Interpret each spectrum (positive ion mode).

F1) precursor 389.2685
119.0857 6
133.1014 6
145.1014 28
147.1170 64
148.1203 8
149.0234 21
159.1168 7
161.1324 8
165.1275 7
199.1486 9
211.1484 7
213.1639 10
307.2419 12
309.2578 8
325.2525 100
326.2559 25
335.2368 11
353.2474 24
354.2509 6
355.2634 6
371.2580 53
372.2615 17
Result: Composition C24H37O4+; not identified further. Class: Steroids and steroid derivatives. (p = 1.00). It comes off at 4.8 min.
Fragment ions: m/z 119.0857 C9H11+; m/z 133.1014 C10H13+; m/z 145.1014 C11H13+; m/z 147.1170 C11H15+; m/z 149.0234 C8H5O3+; m/z 159.1168 C12H15+; m/z 161.1324 C12H17+; m/z 165.1275 C11H17O+; m/z 199.1486 C15H19+; m/z 211.1484 C16H19+; m/z 213.1639 C16H21+; m/z 307.2419 C23H31+ (loss of CH6O4); m/z 309.2578 C23H33+ (loss of CH4O4); m/z 325.2525 C23H33O+ (loss of CH2O2 + H2O); m/z 335.2368 C24H31O+ (loss of 3 H2O); m/z 353.2474 C24H33O2+ (loss of 2 H2O); m/z 371.2580 C24H35O3+ (loss of H2O)

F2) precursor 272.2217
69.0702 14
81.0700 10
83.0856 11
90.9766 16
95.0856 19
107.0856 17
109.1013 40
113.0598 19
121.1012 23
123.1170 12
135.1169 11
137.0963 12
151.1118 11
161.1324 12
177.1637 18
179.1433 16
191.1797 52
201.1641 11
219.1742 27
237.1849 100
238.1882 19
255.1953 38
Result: Ion C15H30NO3+, likely [M+NH4]+ of C15H26O3; structure open. (p = 0.97). It comes off at 4.6 min.
Fragment ions: m/z 69.0702 C5H9+; m/z 81.0700 C6H9+; m/z 83.0856 C6H11+; m/z 95.0856 C7H11+; m/z 107.0856 C8H11+; m/z 109.1013 C8H13+; m/z 113.0598 C6H9O2+; m/z 121.1012 C9H13+; m/z 123.1170 C9H15+; m/z 135.1169 C10H15+; m/z 137.0963 C9H13O+; m/z 161.1324 C12H17+; m/z 177.1637 C13H21+ (loss of C2H9NO3); m/z 179.1433 C12H19O+ (loss of C3H11NO2); m/z 191.1797 C14H23+ (loss of CH7NO3); m/z 201.1641 C15H21+ (loss of H9NO3); m/z 219.1742 C15H23O+ (loss of 2 H2O + NH3); m/z 237.1849 C15H25O2+ (loss of H2O + NH3); m/z 255.1953 C15H27O3+ (loss of NH3)

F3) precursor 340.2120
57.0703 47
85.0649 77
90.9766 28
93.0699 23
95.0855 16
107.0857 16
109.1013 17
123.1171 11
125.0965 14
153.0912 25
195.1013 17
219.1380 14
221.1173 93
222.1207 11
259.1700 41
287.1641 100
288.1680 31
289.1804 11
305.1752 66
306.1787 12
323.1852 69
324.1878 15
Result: Ion C18H30NO5+, likely [M+NH4]+ of C18H26O5; structure open. (p = 0.96). It comes off at 4.8 min.
Fragment ions: m/z 57.0703 C4H9+; m/z 85.0649 C5H9O+; m/z 93.0699 C7H9+; m/z 95.0855 C7H11+; m/z 107.0857 C8H11+; m/z 109.1013 C8H13+; m/z 123.1171 C9H15+; m/z 125.0965 C8H13O+; m/z 153.0912 C9H13O2+; m/z 195.1013 C11H15O3+; m/z 219.1380 C14H19O2+; m/z 221.1173 C13H17O3+; m/z 259.1700 C17H23O2+ (loss of CH7NO3); m/z 287.1641 C18H23O3+ (loss of 2 H2O + NH3); m/z 305.1752 C18H25O4+ (loss of H2O + NH3); m/z 323.1852 C18H27O5+ (loss of NH3)

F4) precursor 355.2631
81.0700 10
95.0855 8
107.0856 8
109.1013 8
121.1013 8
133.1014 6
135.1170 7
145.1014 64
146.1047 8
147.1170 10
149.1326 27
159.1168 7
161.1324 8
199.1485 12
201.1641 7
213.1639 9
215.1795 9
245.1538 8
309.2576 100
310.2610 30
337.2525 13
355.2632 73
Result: Composition C24H35O2+; not identified further. Class: Steroids and steroid derivatives. (p = 1.00). It comes off at 4.7 min.
Fragment ions: m/z 81.0700 C6H9+; m/z 95.0855 C7H11+; m/z 107.0856 C8H11+; m/z 109.1013 C8H13+; m/z 121.1013 C9H13+; m/z 133.1014 C10H13+; m/z 135.1170 C10H15+; m/z 145.1014 C11H13+; m/z 147.1170 C11H15+; m/z 149.1326 C11H17+; m/z 159.1168 C12H15+; m/z 161.1324 C12H17+; m/z 199.1485 C15H19+; m/z 201.1641 C15H21+; m/z 213.1639 C16H21+; m/z 215.1795 C16H23+; m/z 245.1538 C16H21O2+; m/z 309.2576 C23H33+ (loss of CH2O2); m/z 337.2525 C24H33O+ (loss of H2O); m/z 355.2632 precursor

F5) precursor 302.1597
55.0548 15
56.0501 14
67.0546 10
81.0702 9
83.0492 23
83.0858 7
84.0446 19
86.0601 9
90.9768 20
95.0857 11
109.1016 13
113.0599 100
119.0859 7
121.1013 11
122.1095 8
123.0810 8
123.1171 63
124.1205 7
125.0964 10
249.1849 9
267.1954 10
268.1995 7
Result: Composition C14H24NO6+; not identified further. (p = 0.98). It comes off at 4.9 min.
Fragment ions: m/z 55.0548 C4H7+; m/z 67.0546 C5H7+; m/z 81.0702 C6H9+; m/z 83.0492 C5H7O+; m/z 83.0858 C6H11+; m/z 95.0857 C7H11+; m/z 109.1016 C8H13+; m/z 113.0599 C6H9O2+; m/z 119.0859 C9H11+; m/z 121.1013 C9H13+; m/z 123.0810 C8H11O+; m/z 123.1171 C9H15+; m/z 125.0964 C8H13O+

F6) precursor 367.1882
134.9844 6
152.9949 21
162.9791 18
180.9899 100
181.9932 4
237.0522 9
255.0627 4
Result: Ion C16H32O7P+, likely [M+H]+ of C16H31O7P; structure open. Class: Organic phosphonic acids and derivatives. (p = 0.94). It comes off at 4.8 min.
Structure candidates for C16H31O7P [M+H]+, most likely first: CCCCOC(=O)CC(C(=O)O)P(=O)(OCCCC)OCCCC (in silico), p=0.07; CCCCOC(=O)CC(C(=O)OCCCC)P(=O)(OCC)OCC (in silico), p=0.05; none of these, p=0.88
Fragment ions: m/z 134.9844 C3H4O4P+; m/z 152.9949 C3H6O5P+; m/z 162.9791 C4H4O5P+; m/z 180.9899 C4H6O6P+; m/z 237.0522 C8H14O6P+; m/z 255.0627 C8H16O7P+

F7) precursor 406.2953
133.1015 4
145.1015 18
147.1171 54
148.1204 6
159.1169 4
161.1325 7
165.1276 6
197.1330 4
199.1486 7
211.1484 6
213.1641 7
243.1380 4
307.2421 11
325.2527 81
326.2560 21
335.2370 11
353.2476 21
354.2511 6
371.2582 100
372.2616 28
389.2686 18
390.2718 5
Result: Composition C24H40NO4+; not identified further. Class: Steroids and steroid derivatives. (p = 1.00). It comes off at 4.8 min.
Fragment ions: m/z 133.1015 C10H13+; m/z 145.1015 C11H13+; m/z 147.1171 C11H15+; m/z 159.1169 C12H15+; m/z 161.1325 C12H17+; m/z 165.1276 C11H17O+; m/z 197.1330 C15H17+; m/z 199.1486 C15H19+; m/z 211.1484 C16H19+; m/z 213.1641 C16H21+; m/z 307.2421 C23H31+ (loss of CH9NO4); m/z 325.2527 C23H33O+ (loss of CH7NO3); m/z 335.2370 C24H31O+ (loss of H9NO3); m/z 353.2476 C24H33O2+ (loss of 2 H2O + NH3); m/z 371.2582 C24H35O3+ (loss of H2O + NH3); m/z 389.2686 C24H37O4+ (loss of NH3)

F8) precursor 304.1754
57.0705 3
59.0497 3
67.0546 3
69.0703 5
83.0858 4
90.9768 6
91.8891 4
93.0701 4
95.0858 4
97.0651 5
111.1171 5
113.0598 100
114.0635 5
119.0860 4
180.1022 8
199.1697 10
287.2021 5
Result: Ion C14H26NO6+, likely [M+NH4]+ of C14H22O6; structure open. (p = 0.96). It comes off at 4.7 min.
Structure candidates for C14H22O6 [M+NH4]+, most likely first: C=C(C)C(=O)OCCOCCOCCOC(=O)C(=C)C, p=0.44; C=C(C)C(OO)(OOC(OO)(C(=C)C)C(=C)C)C(=C)C, p=0.07; 8-[2-(2-methylprop-2-enoyloxy)ethoxy]-8-oxooctanoic acid, C=C(C)C(=O)OCCOC(=O)CCCCCCC(=O)O, p=0.03; C=C(C)C(=O)OC(C)OC(C)OC(C)OC(=O)C(=C)C, p=0.03; none of these, p=0.43
Fragment ions: m/z 69.0703 C5H9+; m/z 95.0858 C7H11+; m/z 97.0651 C6H9O+; m/z 111.1171 C8H15+; m/z 113.0598 C6H9O2+; m/z 199.1697 C12H23O2+

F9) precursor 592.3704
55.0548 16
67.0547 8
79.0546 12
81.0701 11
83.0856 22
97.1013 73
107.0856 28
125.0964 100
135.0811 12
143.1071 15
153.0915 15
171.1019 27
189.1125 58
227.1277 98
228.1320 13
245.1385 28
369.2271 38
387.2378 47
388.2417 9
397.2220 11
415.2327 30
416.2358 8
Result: Ion C29H54NO11+, likely [M+NH4]+ of C29H50O11; structure open. (p = 0.99). It comes off at 4.7 min.
Fragment ions: m/z 55.0548 C4H7+; m/z 67.0547 C5H7+; m/z 79.0546 C6H7+; m/z 81.0701 C6H9+; m/z 83.0856 C6H11+; m/z 97.1013 C7H13+; m/z 107.0856 C8H11+; m/z 125.0964 C8H13O+; m/z 135.0811 C9H11O+; m/z 143.1071 C8H15O2+; m/z 153.0915 C9H13O2+; m/z 171.1019 C9H15O3+; m/z 189.1125 C9H17O4+; m/z 227.1277 C12H19O4+; m/z 245.1385 C12H21O5+; m/z 369.2271 C20H33O6+; m/z 387.2378 C20H35O7+; m/z 415.2327 C21H35O8+

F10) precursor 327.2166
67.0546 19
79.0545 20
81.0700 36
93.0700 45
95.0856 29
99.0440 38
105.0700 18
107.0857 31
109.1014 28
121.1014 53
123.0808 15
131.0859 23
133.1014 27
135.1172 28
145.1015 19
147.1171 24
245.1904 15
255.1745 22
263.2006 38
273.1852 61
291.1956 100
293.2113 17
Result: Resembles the [M+H-H2O]+ spectrum of FA 18:2;O3 (m/z 311.2217); the precursor differs by +O. That gives C18H31O5+. Probably an extra oxygen (hydroxylated or oxidized form); the site is not known. The link is tentative. It comes off at 4.4 min.
Fragment ions: m/z 67.0546 C5H7+; m/z 79.0545 C6H7+; m/z 81.0700 C6H9+; m/z 93.0700 C7H9+; m/z 95.0856 C7H11+; m/z 99.0440 C5H7O2+; m/z 105.0700 C8H9+; m/z 107.0857 C8H11+; m/z 109.1014 C8H13+; m/z 121.1014 C9H13+; m/z 123.0808 C8H11O+; m/z 131.0859 C10H11+; m/z 133.1014 C10H13+; m/z 135.1172 C10H15+; m/z 145.1015 C11H13+; m/z 147.1171 C11H15+; m/z 245.1904 C17H25O+ (loss of CH6O4); m/z 255.1745 C18H23O+ (loss of H8O4); m/z 273.1852 C18H25O2+ (loss of 3 H2O); m/z 291.1956 C18H27O3+ (loss of 2 H2O)

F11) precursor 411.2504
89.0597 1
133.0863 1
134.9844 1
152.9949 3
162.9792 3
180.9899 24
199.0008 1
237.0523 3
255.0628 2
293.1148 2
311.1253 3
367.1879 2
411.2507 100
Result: Ion C24H36NaO4+, likely [M+Na]+ of C24H36O4; structure open. Class: Steroids and steroid derivatives. This ion alone may not settle the call. (p = 0.91). It comes off at 4.8 min.
Fragment ions: m/z 255.0628 C13H12NaO4+; m/z 311.1253 C17H20NaO4+; m/z 367.1879 C21H28NaO4+ (loss of C3H8); m/z 411.2507 precursor

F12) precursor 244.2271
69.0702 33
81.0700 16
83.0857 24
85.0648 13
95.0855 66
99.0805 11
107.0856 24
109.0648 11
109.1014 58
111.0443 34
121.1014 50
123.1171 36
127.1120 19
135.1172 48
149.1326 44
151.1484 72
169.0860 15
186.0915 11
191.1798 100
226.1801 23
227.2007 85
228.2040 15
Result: Composition C14H30NO2+; not identified further. (p = 1.00). It comes off at 4.9 min.
Fragment ions: m/z 69.0702 C5H9+; m/z 81.0700 C6H9+; m/z 83.0857 C6H11+; m/z 85.0648 C5H9O+; m/z 95.0855 C7H11+; m/z 99.0805 C6H11O+; m/z 107.0856 C8H11+; m/z 109.0648 C7H9O+; m/z 109.1014 C8H13+; m/z 121.1014 C9H13+; m/z 123.1171 C9H15+; m/z 127.1120 C8H15O+; m/z 149.1326 C11H17+ (loss of C3H13NO2); m/z 151.1484 C11H19+ (loss of C3H11NO2); m/z 191.1798 C14H23+ (loss of 2 H2O + NH3); m/z 227.2007 C14H27O2+ (loss of NH3)

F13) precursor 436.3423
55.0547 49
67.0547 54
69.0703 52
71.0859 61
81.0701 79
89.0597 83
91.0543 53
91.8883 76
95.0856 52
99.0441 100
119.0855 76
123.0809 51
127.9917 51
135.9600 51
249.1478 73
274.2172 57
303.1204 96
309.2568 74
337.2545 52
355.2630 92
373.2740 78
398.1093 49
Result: Composition C26H46NO4+; not identified further. (p = 0.93). It comes off at 4.7 min.
Fragment ions: m/z 55.0547 C4H7+; m/z 67.0547 C5H7+; m/z 69.0703 C5H9+; m/z 71.0859 C5H11+; m/z 81.0701 C6H9+; m/z 91.0543 C7H7+; m/z 95.0856 C7H11+; m/z 99.0441 C5H7O2+; m/z 119.0855 C9H11+; m/z 123.0809 C8H11O+; m/z 274.2172 C18H28NO+; m/z 355.2630 C24H35O2+ (loss of C2H11NO2); m/z 373.2740 C24H37O3+ (loss of C2H9NO)

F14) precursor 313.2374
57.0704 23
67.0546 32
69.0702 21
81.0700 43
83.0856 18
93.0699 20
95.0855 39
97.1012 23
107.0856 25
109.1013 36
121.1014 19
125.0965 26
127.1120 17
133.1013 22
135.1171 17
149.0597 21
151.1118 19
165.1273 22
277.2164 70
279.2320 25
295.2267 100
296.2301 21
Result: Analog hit: FA 18:2;O3 | [M+H-H2O]+ | delta +2.0157 | +H2. That gives C18H33O4+. The scaffold is a hypothesis. It comes off at 4.8 min.
Fragment ions: m/z 57.0704 C4H9+; m/z 67.0546 C5H7+; m/z 69.0702 C5H9+; m/z 81.0700 C6H9+; m/z 83.0856 C6H11+; m/z 93.0699 C7H9+; m/z 95.0855 C7H11+; m/z 97.1012 C7H13+; m/z 107.0856 C8H11+; m/z 109.1013 C8H13+; m/z 121.1014 C9H13+; m/z 125.0965 C8H13O+; m/z 127.1120 C8H15O+; m/z 133.1013 C10H13+; m/z 135.1171 C10H15+; m/z 151.1118 C10H15O+; m/z 165.1273 C11H17O+; m/z 277.2164 C18H29O2+ (loss of 2 H2O); m/z 295.2267 C18H31O3+ (loss of H2O)

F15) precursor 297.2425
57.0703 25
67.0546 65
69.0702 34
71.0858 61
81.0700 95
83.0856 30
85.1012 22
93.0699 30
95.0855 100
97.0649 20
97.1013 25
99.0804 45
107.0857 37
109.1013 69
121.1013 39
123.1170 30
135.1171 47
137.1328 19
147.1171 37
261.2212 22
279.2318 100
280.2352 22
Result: Composition C18H33O3+; not identified further. (p = 1.00). It comes off at 4.8 min.
Fragment ions: m/z 57.0703 C4H9+; m/z 67.0546 C5H7+; m/z 69.0702 C5H9+; m/z 71.0858 C5H11+; m/z 81.0700 C6H9+; m/z 83.0856 C6H11+; m/z 85.1012 C6H13+; m/z 93.0699 C7H9+; m/z 95.0855 C7H11+; m/z 97.0649 C6H9O+; m/z 97.1013 C7H13+; m/z 99.0804 C6H11O+; m/z 107.0857 C8H11+; m/z 109.1013 C8H13+; m/z 121.1013 C9H13+; m/z 123.1170 C9H15+; m/z 135.1171 C10H15+; m/z 137.1328 C10H17+; m/z 147.1171 C11H15+; m/z 261.2212 C18H29O+ (loss of 2 H2O); m/z 279.2318 C18H31O2+ (loss of H2O)

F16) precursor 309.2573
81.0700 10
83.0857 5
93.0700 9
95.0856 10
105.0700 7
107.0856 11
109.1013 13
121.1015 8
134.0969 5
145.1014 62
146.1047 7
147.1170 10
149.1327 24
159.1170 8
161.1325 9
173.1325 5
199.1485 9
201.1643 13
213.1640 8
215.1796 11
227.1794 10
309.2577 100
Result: Composition C23H33+; not identified further. May be an in-source fragment. (p = 0.98). It comes off at 4.7 min.
Fragment ions: m/z 81.0700 C6H9+; m/z 83.0857 C6H11+; m/z 93.0700 C7H9+; m/z 95.0856 C7H11+; m/z 105.0700 C8H9+; m/z 107.0856 C8H11+; m/z 109.1013 C8H13+; m/z 121.1015 C9H13+; m/z 145.1014 C11H13+; m/z 147.1170 C11H15+; m/z 149.1327 C11H17+; m/z 159.1170 C12H15+; m/z 161.1325 C12H17+; m/z 173.1325 C13H17+; m/z 199.1485 C15H19+; m/z 201.1643 C15H21+; m/z 213.1640 C16H21+ (loss of C7H12); m/z 215.1796 C16H23+ (loss of C7H10); m/z 227.1794 C17H23+ (loss of C6H10); m/z 309.2577 precursor

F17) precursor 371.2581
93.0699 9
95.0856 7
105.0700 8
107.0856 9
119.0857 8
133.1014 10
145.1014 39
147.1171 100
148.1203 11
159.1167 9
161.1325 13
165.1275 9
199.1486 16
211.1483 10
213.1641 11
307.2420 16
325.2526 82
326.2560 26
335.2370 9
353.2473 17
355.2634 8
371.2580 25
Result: Composition C24H35O3+; not identified further. Class: Steroids and steroid derivatives. (p = 1.00). It comes off at 4.8 min.
Fragment ions: m/z 93.0699 C7H9+; m/z 95.0856 C7H11+; m/z 105.0700 C8H9+; m/z 107.0856 C8H11+; m/z 119.0857 C9H11+; m/z 133.1014 C10H13+; m/z 145.1014 C11H13+; m/z 147.1171 C11H15+; m/z 159.1167 C12H15+; m/z 161.1325 C12H17+; m/z 165.1275 C11H17O+; m/z 199.1486 C15H19+; m/z 211.1483 C16H19+; m/z 213.1641 C16H21+; m/z 307.2420 C23H31+ (loss of CH2O2 + H2O); m/z 325.2526 C23H33O+ (loss of CH2O2); m/z 335.2370 C24H31O+ (loss of 2 H2O); m/z 353.2473 C24H33O2+ (loss of H2O); m/z 371.2580 precursor

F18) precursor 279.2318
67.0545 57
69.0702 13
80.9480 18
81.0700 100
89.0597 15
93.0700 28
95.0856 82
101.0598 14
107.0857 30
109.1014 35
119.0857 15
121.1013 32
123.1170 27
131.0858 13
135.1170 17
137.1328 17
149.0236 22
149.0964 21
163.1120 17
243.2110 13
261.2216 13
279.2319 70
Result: Composition C18H31O2+; not identified further. Class: Fatty Acyls. (p = 1.00). It comes off at 4.7 min.
Fragment ions: m/z 67.0545 C5H7+; m/z 69.0702 C5H9+; m/z 81.0700 C6H9+; m/z 93.0700 C7H9+; m/z 95.0856 C7H11+; m/z 101.0598 C5H9O2+; m/z 107.0857 C8H11+; m/z 109.1014 C8H13+; m/z 119.0857 C9H11+; m/z 121.1013 C9H13+; m/z 123.1170 C9H15+; m/z 131.0858 C10H11+; m/z 135.1170 C10H15+; m/z 137.1328 C10H17+; m/z 149.0964 C10H13O+; m/z 163.1120 C11H15O+; m/z 243.2110 C18H27+ (loss of 2 H2O); m/z 261.2216 C18H29O+ (loss of H2O); m/z 279.2319 precursor

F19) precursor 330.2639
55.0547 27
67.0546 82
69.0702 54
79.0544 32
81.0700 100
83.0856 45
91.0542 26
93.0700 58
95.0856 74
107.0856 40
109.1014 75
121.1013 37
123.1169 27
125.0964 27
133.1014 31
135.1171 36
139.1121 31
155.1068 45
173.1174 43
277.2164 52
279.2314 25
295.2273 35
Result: Composition C18H36NO4+; not identified further. (p = 1.00). It comes off at 4.8 min.
Fragment ions: m/z 55.0547 C4H7+; m/z 67.0546 C5H7+; m/z 69.0702 C5H9+; m/z 79.0544 C6H7+; m/z 81.0700 C6H9+; m/z 83.0856 C6H11+; m/z 91.0542 C7H7+; m/z 93.0700 C7H9+; m/z 95.0856 C7H11+; m/z 107.0856 C8H11+; m/z 109.1014 C8H13+; m/z 121.1013 C9H13+; m/z 123.1169 C9H15+; m/z 125.0964 C8H13O+; m/z 133.1014 C10H13+; m/z 135.1171 C10H15+; m/z 139.1121 C9H15O+; m/z 155.1068 C9H15O2+; m/z 173.1174 C9H17O3+; m/z 277.2164 C18H29O2+ (loss of 2 H2O + NH3); m/z 295.2273 C18H31O3+ (loss of H2O + NH3)

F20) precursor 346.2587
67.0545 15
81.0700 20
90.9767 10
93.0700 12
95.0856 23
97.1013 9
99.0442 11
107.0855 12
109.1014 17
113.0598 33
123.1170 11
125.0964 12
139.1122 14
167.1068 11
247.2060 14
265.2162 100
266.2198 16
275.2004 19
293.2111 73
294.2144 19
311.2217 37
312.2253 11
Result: Ion C18H36NO5+, likely [M+NH4]+ of C18H32O5; structure open. (p = 0.98). It comes off at 4.6 min.
Fragment ions: m/z 67.0545 C5H7+; m/z 81.0700 C6H9+; m/z 93.0700 C7H9+; m/z 95.0856 C7H11+; m/z 97.1013 C7H13+; m/z 99.0442 C5H7O2+; m/z 107.0855 C8H11+; m/z 109.1014 C8H13+; m/z 113.0598 C6H9O2+; m/z 123.1170 C9H15+; m/z 125.0964 C8H13O+; m/z 139.1122 C9H15O+; m/z 167.1068 C10H15O2+; m/z 247.2060 C17H27O+ (loss of CH9NO4); m/z 265.2162 C17H29O2+ (loss of CH7NO3); m/z 275.2004 C18H27O2+ (loss of H9NO3); m/z 293.2111 C18H29O3+ (loss of 2 H2O + NH3); m/z 311.2217 C18H31O4+ (loss of H2O + NH3)

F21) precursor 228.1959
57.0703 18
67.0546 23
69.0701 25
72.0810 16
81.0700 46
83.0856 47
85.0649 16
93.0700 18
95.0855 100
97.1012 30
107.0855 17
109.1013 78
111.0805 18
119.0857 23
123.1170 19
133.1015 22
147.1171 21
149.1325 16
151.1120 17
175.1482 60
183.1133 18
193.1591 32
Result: Composition C13H26NO2+; not identified further. (p = 1.00). It comes off at 4.6 min.
Fragment ions: m/z 57.0703 C4H9+; m/z 67.0546 C5H7+; m/z 69.0701 C5H9+; m/z 72.0810 C4H10N+; m/z 81.0700 C6H9+; m/z 83.0856 C6H11+; m/z 85.0649 C5H9O+; m/z 93.0700 C7H9+; m/z 95.0855 C7H11+; m/z 97.1012 C7H13+; m/z 107.0855 C8H11+; m/z 109.1013 C8H13+; m/z 111.0805 C7H11O+; m/z 119.0857 C9H11+; m/z 123.1170 C9H15+; m/z 133.1015 C10H13+ (loss of C3H13NO2); m/z 147.1171 C11H15+ (loss of C2H11NO2); m/z 149.1325 C11H17+ (loss of C2H9NO2); m/z 151.1120 C10H15O+ (loss of C3H11NO); m/z 175.1482 C13H19+ (loss of 2 H2O + NH3); m/z 193.1591 C13H21O+ (loss of H2O + NH3)

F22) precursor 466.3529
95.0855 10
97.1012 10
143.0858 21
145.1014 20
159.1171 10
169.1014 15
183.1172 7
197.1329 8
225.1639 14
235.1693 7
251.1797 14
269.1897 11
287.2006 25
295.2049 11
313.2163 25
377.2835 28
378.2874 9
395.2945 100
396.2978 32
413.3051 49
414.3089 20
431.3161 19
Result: Ion C27H48NO5+, likely [M+NH4]+ of C27H44O5; structure open. Class: Steroids and steroid derivatives. (p = 0.98). It comes off at 4.7 min.
Structure candidates for C27H44O5 [M+NH4]+, most likely first: 3alpha,12alpha-Dihydroxy-7-oxo-5beta-cholestan-26-oic acid, CC(CCCC(C)C1CCC2C3C(=O)CC4CC(O)CCC4(C)C3CC(O)C12C)C(=O)O, p=0.15; CC1(C)CCC(C(C)(O)C2CCC3(O)C4=CCC5CC(O)C(O)CC5(C)C4CCC23C)O1, p=0.04; none of these, p=0.81
Fragment ions: m/z 95.0855 C7H11+; m/z 97.1012 C7H13+; m/z 143.0858 C11H11+; m/z 145.1014 C11H13+; m/z 159.1171 C12H15+; m/z 169.1014 C13H13+; m/z 183.1172 C14H15+; m/z 197.1329 C15H17+; m/z 225.1639 C17H21+; m/z 235.1693 C15H23O2+; m/z 251.1797 C19H23+; m/z 377.2835 C27H37O+ (loss of H11NO4); m/z 395.2945 C27H39O2+ (loss of H9NO3); m/z 413.3051 C27H41O3+ (loss of 2 H2O + NH3); m/z 431.3161 C27H43O4+ (loss of H2O + NH3)

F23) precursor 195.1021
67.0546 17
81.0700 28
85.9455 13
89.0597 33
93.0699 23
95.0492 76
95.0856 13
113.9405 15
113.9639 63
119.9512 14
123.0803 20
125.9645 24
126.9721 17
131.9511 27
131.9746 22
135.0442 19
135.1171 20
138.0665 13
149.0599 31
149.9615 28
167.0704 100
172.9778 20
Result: Ion C11H15O3+, likely [M+H]+ of C11H14O3; structure open. (p = 0.98). It comes off at 4.9 min.
Structure candidates for C11H14O3 [M+H]+, most likely first: Ethyl 4-ethoxybenzoate, CCOC(=O)c1ccc(OCC)cc1, p=0.41; none of these, p=0.59
Fragment ions: m/z 67.0546 C5H7+; m/z 81.0700 C6H9+; m/z 93.0699 C7H9+; m/z 95.0492 C6H7O+; m/z 95.0856 C7H11+; m/z 123.0803 C8H11O+ (loss of C3H4O2); m/z 135.0442 C8H7O2+ (loss of C3H8O); m/z 149.0599 C9H9O2+ (loss of C2H6O); m/z 167.0704 C9H11O3+ (loss of C2H4)

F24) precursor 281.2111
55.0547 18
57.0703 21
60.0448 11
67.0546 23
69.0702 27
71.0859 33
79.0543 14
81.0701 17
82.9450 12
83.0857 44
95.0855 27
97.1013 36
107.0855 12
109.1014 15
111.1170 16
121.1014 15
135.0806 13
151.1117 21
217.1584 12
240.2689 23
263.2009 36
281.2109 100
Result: Composition C17H29O3+; not identified further. (p = 1.00). It comes off at 4.9 min.
Fragment ions: m/z 55.0547 C4H7+; m/z 57.0703 C4H9+; m/z 67.0546 C5H7+; m/z 69.0702 C5H9+; m/z 71.0859 C5H11+; m/z 79.0543 C6H7+; m/z 81.0701 C6H9+; m/z 83.0857 C6H11+; m/z 95.0855 C7H11+; m/z 97.1013 C7H13+; m/z 107.0855 C8H11+; m/z 109.1014 C8H13+; m/z 111.1170 C8H15+; m/z 121.1014 C9H13+; m/z 135.0806 C9H11O+; m/z 151.1117 C10H15O+; m/z 217.1584 C15H21O+ (loss of C2H8O2); m/z 263.2009 C17H27O2+ (loss of H2O); m/z 281.2109 precursor

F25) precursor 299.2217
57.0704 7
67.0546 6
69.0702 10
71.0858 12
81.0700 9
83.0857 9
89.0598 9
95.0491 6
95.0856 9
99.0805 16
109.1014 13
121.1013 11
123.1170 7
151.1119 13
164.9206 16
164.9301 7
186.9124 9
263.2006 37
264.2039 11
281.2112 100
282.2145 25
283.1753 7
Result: Ion C17H31O4+, likely [M+H]+ of C17H30O4; structure open. (p = 0.96). It comes off at 4.9 min.
Fragment ions: m/z 57.0704 C4H9+; m/z 67.0546 C5H7+; m/z 69.0702 C5H9+; m/z 71.0858 C5H11+; m/z 81.0700 C6H9+; m/z 83.0857 C6H11+; m/z 95.0491 C6H7O+; m/z 95.0856 C7H11+; m/z 99.0805 C6H11O+; m/z 109.1014 C8H13+; m/z 121.1013 C9H13+; m/z 123.1170 C9H15+; m/z 151.1119 C10H15O+; m/z 263.2006 C17H27O2+ (loss of 2 H2O); m/z 281.2112 C17H29O3+ (loss of H2O)
